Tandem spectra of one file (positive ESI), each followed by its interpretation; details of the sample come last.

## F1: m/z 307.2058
307.2055:909[precursor] 289.1948:122[C22H25+ (loss of H2O)] 289.0709:94 261.0758:131 251.1433:49[C18H19O+ (loss of C4H8)] 247.0964:202 247.0601:145 239.0661:124 236.1515:54 235.1481:999[C18H19+ (loss of C4H8O)] 229.0857:59 219.0652:214 201.1483:99 196.0610:46 185.0443:45 127.0389:55 123.0444:53 107.0706:80
-> Ion formula C22H27O+; adduct and structure open. Another ion of the same compound would help confirm this. (p = 0.92). Retention time: 1857 s.

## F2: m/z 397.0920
397.0918:245[precursor] 379.0812:240[C21H15O7+ (loss of H2O)] 369.0968:183[C20H17O7+ (loss of CO)] 351.0864:454[C20H15O6+ (loss of CH2O2)] 341.1021:92[C19H17O6+ (loss of C2O2)] 326.2198:74 325.2164:184 323.0914:999[C19H15O5+ (loss of C2H2O3)] 307.2057:69 295.0967:95[C18H15O4+] 287.0550:208[C15H11O6+] 269.1900:112 260.0681:90 259.0601:93[C14H11O5+] 253.1588:68 231.0652:74[C13H11O4+] 185.1174:353 109.0288:145[C6H5O2+]
-> Ion formula C21H17O8+; adduct and structure open. (p = 0.99). Retention time: 1859 s.

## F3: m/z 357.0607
357.0605:115[precursor] 339.0499:54[C18H11O7+ (loss of H2O)] 329.0656:41[C17H13O7+ (loss of CO)] 312.0583:44 311.0549:999[C17H11O6+ (loss of CH2O2)] 299.0550:140[C16H11O6+ (loss of C2H2O2)] 285.0395:15 250.1884:24 249.1849:134 177.0911:34 176.1199:11 161.0961:25 115.0393:15
-> Ion formula C18H13O8+; adduct and structure open. (p = 1.00). Retention time: 1856 s.

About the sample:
Source: Aspergillus nidulans
Mass spectrometer: Q Exactive
Preparation in this study: Organic solvent extracts of fungal cultures analysed by LC-MS/MS on a Q Exactive.
Genotype: wild type
Extract: organic solvent extract
Strain: FGSC A4
Study: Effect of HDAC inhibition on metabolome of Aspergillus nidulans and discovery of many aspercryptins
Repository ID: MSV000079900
